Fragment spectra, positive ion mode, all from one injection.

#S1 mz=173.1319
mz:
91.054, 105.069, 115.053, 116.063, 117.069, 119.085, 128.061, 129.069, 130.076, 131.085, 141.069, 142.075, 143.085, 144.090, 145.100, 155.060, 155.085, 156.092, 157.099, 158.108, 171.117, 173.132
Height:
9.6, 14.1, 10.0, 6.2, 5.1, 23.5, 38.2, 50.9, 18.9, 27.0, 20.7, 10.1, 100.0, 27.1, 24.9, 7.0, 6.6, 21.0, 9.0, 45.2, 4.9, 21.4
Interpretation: Ion formula C13H17+; adduct and structure open. RT 3.7 min.
Peak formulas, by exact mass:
91.054 C7H7+
105.069 C8H9+
115.053 C9H7+
117.069 C9H9+
119.085 C9H11+
129.069 C10H9+
131.085 C10H11+
143.085 C11H11+
145.100 C11H13+

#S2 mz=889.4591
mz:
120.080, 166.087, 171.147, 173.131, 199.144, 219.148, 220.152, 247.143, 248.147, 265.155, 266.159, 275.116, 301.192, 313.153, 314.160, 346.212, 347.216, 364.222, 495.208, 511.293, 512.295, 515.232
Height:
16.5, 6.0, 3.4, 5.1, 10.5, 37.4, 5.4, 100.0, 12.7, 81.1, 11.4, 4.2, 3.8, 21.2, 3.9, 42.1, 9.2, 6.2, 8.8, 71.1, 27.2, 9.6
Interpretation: No annotation. RT 3.7 min.

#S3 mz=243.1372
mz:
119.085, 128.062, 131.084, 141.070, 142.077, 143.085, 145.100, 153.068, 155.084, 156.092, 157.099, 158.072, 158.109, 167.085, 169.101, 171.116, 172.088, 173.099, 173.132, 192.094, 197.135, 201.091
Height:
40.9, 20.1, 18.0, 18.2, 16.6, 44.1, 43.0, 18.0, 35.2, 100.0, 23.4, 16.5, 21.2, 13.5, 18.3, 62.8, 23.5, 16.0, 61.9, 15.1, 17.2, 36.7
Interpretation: Ion formula probably C16H19O2+. RT 3.9 min.
Peak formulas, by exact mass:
119.085 C9H11+
131.084 C10H11+
141.070 C11H9+
143.085 C11H11+
145.100 C11H13+
153.068 C12H9+
155.084 C12H11+
167.085 C13H11+
169.101 C13H13+
171.116 C13H15+
201.091 C13H13O2+

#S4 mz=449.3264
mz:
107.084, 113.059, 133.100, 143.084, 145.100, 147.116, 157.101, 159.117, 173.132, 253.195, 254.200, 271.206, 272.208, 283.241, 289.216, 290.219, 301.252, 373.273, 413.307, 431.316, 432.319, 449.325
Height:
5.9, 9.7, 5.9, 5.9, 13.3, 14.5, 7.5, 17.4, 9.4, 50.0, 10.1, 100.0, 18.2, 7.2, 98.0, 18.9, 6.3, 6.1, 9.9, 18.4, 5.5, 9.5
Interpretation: C27H45O5+; most likely C27H44O5 as [M+H]+. No structure assigned. RT 4.0 min.
Peak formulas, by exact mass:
107.084 C8H11+
113.059 C6H9O2+
133.100 C10H13+
143.084 C11H11+
145.100 C11H13+
147.116 C11H15+
157.101 C12H13+
159.117 C12H15+
271.206 C19H27O+
283.241 C21H31+
289.216 C19H29O2+
301.252 C21H33O+
373.273 C24H37O3+
413.307 C27H41O3+
431.316 C27H43O4+
449.325 C27H45O5+ precursor

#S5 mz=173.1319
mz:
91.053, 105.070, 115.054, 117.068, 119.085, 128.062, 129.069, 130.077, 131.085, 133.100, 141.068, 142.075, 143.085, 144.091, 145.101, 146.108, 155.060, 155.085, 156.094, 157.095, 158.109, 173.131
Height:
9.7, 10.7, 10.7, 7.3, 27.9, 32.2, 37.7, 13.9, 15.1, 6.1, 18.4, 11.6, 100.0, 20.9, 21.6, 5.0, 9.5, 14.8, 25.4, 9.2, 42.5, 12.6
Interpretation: Ion formula C13H17+; adduct and structure open. RT 4.0 min.
Peak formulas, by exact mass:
91.053 C7H7+
105.070 C8H9+
115.054 C9H7+
119.085 C9H11+
129.069 C10H9+
131.085 C10H11+
133.100 C10H13+
143.085 C11H11+
145.101 C11H13+

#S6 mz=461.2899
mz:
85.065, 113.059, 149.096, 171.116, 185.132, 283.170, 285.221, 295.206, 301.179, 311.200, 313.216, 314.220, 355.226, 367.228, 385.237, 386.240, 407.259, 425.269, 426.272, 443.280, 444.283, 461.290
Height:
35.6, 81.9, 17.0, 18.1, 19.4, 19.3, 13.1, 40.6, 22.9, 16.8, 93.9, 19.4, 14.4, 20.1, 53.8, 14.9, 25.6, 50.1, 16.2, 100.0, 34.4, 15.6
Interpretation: Ion formula probably C27H41O6+. RT 3.7 min.
Peak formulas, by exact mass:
85.065 C5H9O+
113.059 C6H9O2+
149.096 C10H13O+
171.116 C13H15+
185.132 C14H17+
283.170 C19H23O2+
285.221 C20H29O+
295.206 C21H27O+
301.179 C19H25O3+
311.200 C21H27O2+
313.216 C21H29O2+
355.226 C23H31O3+
367.228 C24H31O3+
385.237 C24H33O4+
407.259 C27H35O3+
425.269 C27H37O4+
443.280 C27H39O5+
461.290 C27H41O6+ precursor

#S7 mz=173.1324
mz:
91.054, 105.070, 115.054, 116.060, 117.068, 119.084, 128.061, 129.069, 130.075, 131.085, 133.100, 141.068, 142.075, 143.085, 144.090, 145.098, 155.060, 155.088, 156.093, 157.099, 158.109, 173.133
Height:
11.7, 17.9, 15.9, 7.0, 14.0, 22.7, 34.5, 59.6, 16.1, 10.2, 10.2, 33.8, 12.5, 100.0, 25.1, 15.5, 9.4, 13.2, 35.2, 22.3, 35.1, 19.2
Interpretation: Ion formula C13H17+; adduct and structure open. RT 4.0 min.
Peak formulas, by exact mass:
91.054 C7H7+
105.070 C8H9+
115.054 C9H7+
119.084 C9H11+
129.069 C10H9+
131.085 C10H11+
133.100 C10H13+
143.085 C11H11+

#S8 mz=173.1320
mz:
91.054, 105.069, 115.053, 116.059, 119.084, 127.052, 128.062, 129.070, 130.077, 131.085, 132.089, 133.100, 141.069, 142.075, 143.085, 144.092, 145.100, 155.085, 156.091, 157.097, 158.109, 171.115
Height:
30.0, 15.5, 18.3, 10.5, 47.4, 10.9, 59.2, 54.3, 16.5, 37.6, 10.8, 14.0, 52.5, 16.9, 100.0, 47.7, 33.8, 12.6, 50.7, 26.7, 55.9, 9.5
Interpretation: Ion formula C13H17+; adduct and structure open. RT 3.8 min.
Peak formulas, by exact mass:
91.054 C7H7+
105.069 C8H9+
115.053 C9H7+
119.084 C9H11+
129.070 C10H9+
131.085 C10H11+
133.100 C10H13+
143.085 C11H11+
145.100 C11H13+

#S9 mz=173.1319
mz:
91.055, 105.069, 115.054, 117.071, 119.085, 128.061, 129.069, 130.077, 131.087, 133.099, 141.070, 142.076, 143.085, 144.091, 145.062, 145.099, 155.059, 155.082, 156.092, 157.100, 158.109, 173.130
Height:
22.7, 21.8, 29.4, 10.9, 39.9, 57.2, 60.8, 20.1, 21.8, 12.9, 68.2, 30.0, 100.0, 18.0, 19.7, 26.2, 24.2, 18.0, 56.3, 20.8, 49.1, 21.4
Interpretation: Ion formula C13H17+; adduct and structure open. RT 3.6 min.
Peak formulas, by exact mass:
91.055 C7H7+
105.069 C8H9+
115.054 C9H7+
117.071 C9H9+
119.085 C9H11+
129.069 C10H9+
143.085 C11H11+
157.100 C12H13+

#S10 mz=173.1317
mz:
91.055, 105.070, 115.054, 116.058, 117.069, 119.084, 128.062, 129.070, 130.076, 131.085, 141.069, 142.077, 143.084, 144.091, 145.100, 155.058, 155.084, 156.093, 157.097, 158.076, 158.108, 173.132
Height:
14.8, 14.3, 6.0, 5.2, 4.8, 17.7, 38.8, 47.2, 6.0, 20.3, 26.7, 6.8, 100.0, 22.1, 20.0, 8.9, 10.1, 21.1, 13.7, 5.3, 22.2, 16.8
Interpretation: Ion formula C13H17+; adduct and structure open. RT 3.9 min.
Peak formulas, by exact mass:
91.055 C7H7+
105.070 C8H9+
115.054 C9H7+
117.069 C9H9+
119.084 C9H11+
129.070 C10H9+
131.085 C10H11+
143.084 C11H11+
145.100 C11H13+

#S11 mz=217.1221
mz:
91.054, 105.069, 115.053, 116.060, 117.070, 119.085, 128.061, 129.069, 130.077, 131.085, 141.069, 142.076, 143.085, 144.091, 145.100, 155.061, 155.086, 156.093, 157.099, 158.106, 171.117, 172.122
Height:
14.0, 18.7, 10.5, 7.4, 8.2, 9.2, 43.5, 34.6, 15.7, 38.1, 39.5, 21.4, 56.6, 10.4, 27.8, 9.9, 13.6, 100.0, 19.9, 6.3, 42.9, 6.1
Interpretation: Ion formula C14H17O2+; adduct and structure open. RT 3.6 min.
Peak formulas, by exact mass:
91.054 C7H7+
105.069 C8H9+
115.053 C9H7+
117.070 C9H9+
119.085 C9H11+
129.069 C10H9+
131.085 C10H11+
141.069 C11H9+
143.085 C11H11+
145.100 C11H13+
155.086 C12H11+
171.117 C13H15+

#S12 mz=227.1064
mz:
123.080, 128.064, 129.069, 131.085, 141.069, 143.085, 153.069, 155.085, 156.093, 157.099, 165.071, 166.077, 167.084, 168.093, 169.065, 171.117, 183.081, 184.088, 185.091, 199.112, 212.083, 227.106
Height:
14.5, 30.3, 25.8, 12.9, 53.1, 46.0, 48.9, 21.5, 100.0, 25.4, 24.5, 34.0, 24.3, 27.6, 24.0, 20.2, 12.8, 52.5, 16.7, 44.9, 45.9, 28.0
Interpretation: Ion formula C15H15O2+; adduct and structure open. RT 3.6 min.
Peak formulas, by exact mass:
129.069 C10H9+
131.085 C10H11+
141.069 C11H9+
143.085 C11H11+
153.069 C12H9+
155.085 C12H11+
167.084 C13H11+
169.065 C12H9O+
171.117 C13H15+
183.081 C13H11O+
199.112 C14H15O+
227.106 C15H15O2+ precursor

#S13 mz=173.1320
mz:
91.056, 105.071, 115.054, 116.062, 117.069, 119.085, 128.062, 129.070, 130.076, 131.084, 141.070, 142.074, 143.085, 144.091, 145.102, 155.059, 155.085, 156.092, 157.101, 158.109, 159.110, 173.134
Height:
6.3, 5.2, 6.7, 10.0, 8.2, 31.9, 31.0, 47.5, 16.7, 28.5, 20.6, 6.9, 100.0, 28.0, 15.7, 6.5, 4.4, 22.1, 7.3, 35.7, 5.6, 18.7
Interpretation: Ion formula C13H17+; adduct and structure open. RT 4.0 min.
Peak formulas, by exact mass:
115.054 C9H7+
117.069 C9H9+
119.085 C9H11+
129.070 C10H9+
131.084 C10H11+
143.085 C11H11+
145.102 C11H13+
157.101 C12H13+

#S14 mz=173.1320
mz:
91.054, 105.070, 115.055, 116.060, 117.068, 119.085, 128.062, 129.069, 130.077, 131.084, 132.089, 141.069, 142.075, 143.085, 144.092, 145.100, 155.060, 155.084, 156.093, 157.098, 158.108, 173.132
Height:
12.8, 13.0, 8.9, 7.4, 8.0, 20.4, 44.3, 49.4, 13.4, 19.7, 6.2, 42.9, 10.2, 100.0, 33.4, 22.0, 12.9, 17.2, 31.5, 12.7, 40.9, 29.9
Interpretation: Ion formula C13H17+; adduct and structure open. RT 3.7 min.
Peak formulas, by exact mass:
91.054 C7H7+
105.070 C8H9+
115.055 C9H7+
117.068 C9H9+
119.085 C9H11+
129.069 C10H9+
143.085 C11H11+
145.100 C11H13+

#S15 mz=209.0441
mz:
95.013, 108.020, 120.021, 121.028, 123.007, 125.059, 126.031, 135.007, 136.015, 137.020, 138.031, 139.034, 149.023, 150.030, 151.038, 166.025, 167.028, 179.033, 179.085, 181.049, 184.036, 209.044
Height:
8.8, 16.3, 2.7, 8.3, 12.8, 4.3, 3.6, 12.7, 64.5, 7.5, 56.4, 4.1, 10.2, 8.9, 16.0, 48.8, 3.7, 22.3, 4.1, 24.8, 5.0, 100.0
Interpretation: Ion formula C10H9O5+; adduct and structure open. RT 3.7 min.
Peak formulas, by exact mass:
95.013 C5H3O2+
121.028 C7H5O2+
125.059 C7H9O2+
149.023 C8H5O3+
151.038 C8H7O3+
179.033 C9H7O4+
181.049 C9H9O4+
209.044 C10H9O5+ precursor

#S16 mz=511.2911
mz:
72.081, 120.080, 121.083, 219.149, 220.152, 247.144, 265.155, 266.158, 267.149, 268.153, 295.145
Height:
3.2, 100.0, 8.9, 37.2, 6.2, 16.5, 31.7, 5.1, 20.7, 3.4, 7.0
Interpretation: C28H39N4O5+; most likely C28H38N4O5 as [M+H]+. No structure assigned. Likely class: Polypeptides. RT 3.7 min.
Peak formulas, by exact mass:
120.080 C8H10N+
219.149 C13H19N2O+
247.144 C14H19N2O2+
265.155 C14H21N2O3+
267.149 C17H19N2O+
295.145 C18H19N2O2+
Candidates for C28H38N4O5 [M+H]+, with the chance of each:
CC(C)C(N)C(=O)NC(Cc1ccccc1)C(=O)NC(Cc1ccccc1)C(=O)NC(C(=O)O)C(C)C (in silico), p=0.20
Bilaid A, CC(C)C(NC(=O)C(N)Cc1ccccc1)C(=O)NC(C(=O)NC(Cc1ccccc1)C(=O)O)C(C)C, p=0.05
something else, p=0.75

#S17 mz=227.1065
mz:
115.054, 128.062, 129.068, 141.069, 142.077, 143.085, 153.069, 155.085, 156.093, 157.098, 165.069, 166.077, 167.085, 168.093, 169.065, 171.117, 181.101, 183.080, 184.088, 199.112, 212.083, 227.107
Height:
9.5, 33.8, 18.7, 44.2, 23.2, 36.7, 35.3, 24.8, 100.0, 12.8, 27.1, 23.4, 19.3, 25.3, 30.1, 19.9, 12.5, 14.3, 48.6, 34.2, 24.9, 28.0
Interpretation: Ion formula C15H15O2+; adduct and structure open. RT 3.6 min.
Peak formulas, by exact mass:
115.054 C9H7+
141.069 C11H9+
143.085 C11H11+
153.069 C12H9+
155.085 C12H11+
165.069 C13H9+
167.085 C13H11+
169.065 C12H9O+
171.117 C13H15+
181.101 C14H13+
183.080 C13H11O+
199.112 C14H15O+
227.107 C15H15O2+ precursor

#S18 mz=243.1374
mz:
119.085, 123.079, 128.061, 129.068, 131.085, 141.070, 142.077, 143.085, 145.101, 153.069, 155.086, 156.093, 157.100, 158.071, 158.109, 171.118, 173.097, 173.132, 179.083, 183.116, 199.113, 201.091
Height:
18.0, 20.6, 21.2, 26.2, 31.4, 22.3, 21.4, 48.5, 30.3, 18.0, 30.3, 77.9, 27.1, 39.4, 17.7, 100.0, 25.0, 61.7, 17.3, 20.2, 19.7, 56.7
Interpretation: Ion formula probably C16H19O2+. RT 3.9 min.
Peak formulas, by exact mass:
119.085 C9H11+
131.085 C10H11+
141.070 C11H9+
143.085 C11H11+
145.101 C11H13+
153.069 C12H9+
155.086 C12H11+
157.100 C12H13+
171.118 C13H15+
173.097 C12H13O+
183.116 C14H15+
199.113 C14H15O+
201.091 C13H13O2+

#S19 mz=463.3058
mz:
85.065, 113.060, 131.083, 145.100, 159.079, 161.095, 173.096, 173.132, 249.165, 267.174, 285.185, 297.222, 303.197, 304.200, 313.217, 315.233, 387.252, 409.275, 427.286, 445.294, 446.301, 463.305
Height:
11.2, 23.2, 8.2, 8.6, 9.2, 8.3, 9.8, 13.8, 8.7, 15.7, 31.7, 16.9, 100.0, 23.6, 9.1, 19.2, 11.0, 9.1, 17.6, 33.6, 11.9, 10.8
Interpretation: C27H43O6+; most likely C27H42O6 as [M+H]+. No structure assigned. Likely class: Steroids and steroid derivatives. RT 3.8 min.
Peak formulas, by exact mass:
85.065 C5H9O+
113.060 C6H9O2+
145.100 C11H13+
159.079 C11H11O+
161.095 C11H13O+
173.096 C12H13O+
249.165 C19H21+
285.185 C19H25O2+
297.222 C21H29O+
303.197 C19H27O3+
313.217 C21H29O2+
315.233 C21H31O2+
387.252 C24H35O4+
409.275 C27H37O3+
427.286 C27H39O4+
445.294 C27H41O5+
463.305 C27H43O6+ precursor

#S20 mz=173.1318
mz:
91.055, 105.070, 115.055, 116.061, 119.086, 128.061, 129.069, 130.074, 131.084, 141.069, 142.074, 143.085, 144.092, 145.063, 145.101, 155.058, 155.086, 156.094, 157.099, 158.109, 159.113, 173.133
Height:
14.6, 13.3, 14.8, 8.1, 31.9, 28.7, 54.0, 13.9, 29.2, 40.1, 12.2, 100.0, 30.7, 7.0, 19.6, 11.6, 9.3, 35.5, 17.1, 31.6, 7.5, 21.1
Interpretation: Ion formula C13H17+; adduct and structure open. RT 3.8 min.
Peak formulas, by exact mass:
91.055 C7H7+
105.070 C8H9+
115.055 C9H7+
119.086 C9H11+
129.069 C10H9+
131.084 C10H11+
143.085 C11H11+
145.101 C11H13+

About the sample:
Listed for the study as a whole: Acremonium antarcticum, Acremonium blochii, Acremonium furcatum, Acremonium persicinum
Instrument: impact HD
Preparation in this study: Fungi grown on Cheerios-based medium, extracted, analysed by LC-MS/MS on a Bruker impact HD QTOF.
Method: LC-MS/MS, Bruker impact HD
Medium: Cheerios-based medium
Data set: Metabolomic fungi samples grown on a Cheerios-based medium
Keywords: Metabolomic, fungi, Microbes, Cheerios
Accession: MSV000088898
